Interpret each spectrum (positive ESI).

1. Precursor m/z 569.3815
377.2662 / 100 C21H38NaO4+; 378.2696 / 11; 569.3812 / 29 C33H54NaO6+ precursor
Result: Ion formula C33H54NaO6+; adduct and structure open. This ion alone may not settle the call. RT 941 s.

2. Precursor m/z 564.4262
95.0855 / 14 C7H11+; 113.0960 / 14 C7H13O+; 133.1011 / 30 C10H13+; 137.1323 / 21 C10H17+; 151.1117 / 18 C10H15O+; 175.1116 / 19 C12H15O+; 177.1639 / 14 C13H21+; 219.1744 / 27 C15H23O+; 237.1848 / 100 C15H25O2+; 337.2727 / 16 C21H37O3+
Result: Ion formula C33H58NO6+; adduct and structure open. RT 942 s.

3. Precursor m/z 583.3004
89.0600 / 6; 255.0608 / 4; 279.6938 / 4; 311.1263 / 13; 331.0938 / 7 C19H16NaO4+; 391.1151 / 100 C21H20NaO6+; 392.1207 / 5; 430.9655 / 4; 515.2378 / 5 C30H36NaO6+; 583.3026 / 13 C35H44NaO6+ precursor
Result: C35H44NaO6+; most likely C35H44O6 as [M+Na]+. No structure assigned. RT 945 s.

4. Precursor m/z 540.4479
57.0703 / 62 C4H9+; 71.0858 / 55 C5H11+; 73.0650 / 10 C4H9O+; 85.1013 / 55 C6H13+; 89.0598 / 100; 117.0911 / 19 C6H13O2+; 133.0861 / 31; 177.1117 / 8; 210.1852 / 6 C13H24NO+; 534.2748 / 6
Result: C28H62NO8+; most likely C28H58O8 as [M+NH4]+. No structure assigned. Likely class: Organooxygen compounds. RT 949 s.
Ranked candidates for C28H58O8 [M+NH4]+: CCCCCCCCCCCCCCOCCOCCOCCOCCOCCOCCOCCO, p=48% | other, p=52%

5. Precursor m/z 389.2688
57.0703 / 44 C4H9+; 81.0701 / 19 C6H9+; 85.0649 / 44 C5H9O+; 95.0856 / 21 C7H11+; 97.0648 / 39 C6H9O+; 133.0647 / 35 C9H9O+; 145.0652 / 20 C10H9O+; 147.0805 / 34 C10H11O+; 287.2004 / 29 C19H27O2+; 371.2579 / 100 C24H35O3+
Result: Ion formula C24H37O4+; adduct and structure open. RT 951 s.

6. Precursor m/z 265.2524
69.0702 / 49 C5H9+; 81.0699 / 37 C6H9+; 83.0857 / 49 C6H11+; 95.0855 / 43 C7H11+; 97.1011 / 40 C7H13+; 109.1013 / 27 C8H13+; 117.0699 / 35; 135.1169 / 37 C10H15+; 247.2415 / 40 C18H31+; 265.2523 / 100 C18H33O+ precursor
Result: Ion formula C18H33O+; adduct and structure open. Likely class: Fatty Acyls. RT 952 s.

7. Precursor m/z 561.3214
69.0702 / 14 C5H9+; 107.0491 / 39 C7H7O+; 221.0809 / 61 C12H13O4+; 233.0808 / 48 C13H13O4+; 309.1114 / 80 C19H17O4+; 345.2060 / 20 C21H29O4+; 351.1228 / 100 C21H19O5+; 352.1263 / 12; 357.2065 / 12 C22H29O4+; 369.1334 / 80 C21H21O6+
Result: C35H45O6+; most likely C35H44O6 as [M+H]+. No structure assigned. Likely class: Phenylpropanoic acids. RT 953 s.
Ranked candidates for C35H44O6 [M+H]+: Brasiliensophyllic acid b, C=C(C)C1CC(CC2(CC=C(C)C)C(=O)C3=C(OC(C)C(C)C3=O)C(C(CC(=O)O)c3ccccc3)=C2O)C1(C)C, p=29% | C=C(C)C(CC=C(C)C)CC1(CC=C(C)C)C(=O)C(C(CC(=O)O)c2ccccc2)=C(O)C2=C1OC(C)C(C)C2=O, p=22% | other, p=49%

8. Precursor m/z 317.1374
121.0647 / 6 C8H9O+; 195.0295 / 7 C9H7O5+; 219.0660 / 8 C12H11O4+; 233.0805 / 48 C13H13O4+; 275.1273 / 100 C16H19O4+; 276.1309 / 7; 317.1382 / 42 C18H21O5+ precursor
Result: C18H21O5+; most likely C18H20O5 as [M+H]+. No structure assigned. RT 953 s.

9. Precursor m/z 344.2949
69.0703 / 41 C5H9+; 86.0965 / 19 C5H12N+; 89.0597 / 6; 93.0698 / 4 C7H9+; 95.0856 / 5 C7H11+; 105.0335 / 16 C7H5O+; 109.1011 / 3 C8H13+; 112.0758 / 28 C6H10NO+; 121.1014 / 5 C9H13+; 344.2947 / 100 C23H38NO+ precursor
Result: Ion formula C23H38NO+; adduct and structure open. Likely class: Piperidines. RT 959 s.

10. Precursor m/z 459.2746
95.0490 / 20 C6H7O+; 119.0858 / 10 C9H11+; 233.0809 / 59 C13H13O4+; 275.1276 / 78 C16H19O4+; 317.1379 / 77 C18H21O5+; 335.1485 / 46 C18H23O6+; 357.2062 / 62 C22H29O4+; 399.2531 / 100 C25H35O4+; 400.2575 / 17; 441.2629 / 30 C27H37O5+
Result: Ion formula C27H39O6+; adduct and structure open. RT 961 s.

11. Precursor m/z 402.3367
71.0858 / 5 C5H11+; 91.0541 / 5 C7H7+; 105.0698 / 5 C8H9+; 120.0809 / 5 C8H10N+; 150.0915 / 7 C9H12NO+; 212.2007 / 5 C13H26NO+; 283.2616 / 6 C18H35O2+; 286.2525 / 60 C20H32N+; 304.2630 / 100 C20H34NO+; 402.3370 / 97 C26H44NO2+ precursor
Result: Ion formula C26H44NO2+; adduct and structure open. RT 963 s.

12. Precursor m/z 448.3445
57.0703 / 4; 119.0492 / 6 C8H7O+; 123.0440 / 7 C7H7O2+; 136.0757 / 100 C8H10NO+; 137.0789 / 4; 147.0442 / 6 C9H7O2+; 165.0547 / 60 C9H9O3+; 166.0580 / 3; 182.0812 / 87 C9H12NO3+; 183.0847 / 3
Result: Level 2: C27H45NO4 | [M+H]+ | CCCCCCCCCCCCCCCCCC(=O)NC(Cc1ccc(O)cc1)C(=O)O Chain, branch and double-bond positions are not determined. RT 966 s.

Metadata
Instrument: Q-Exactive plus
Sample: run type: standard; dose: concentration level 1; material: NIH standard mixture; method: MS1 resolution 17K, TOP8
Title: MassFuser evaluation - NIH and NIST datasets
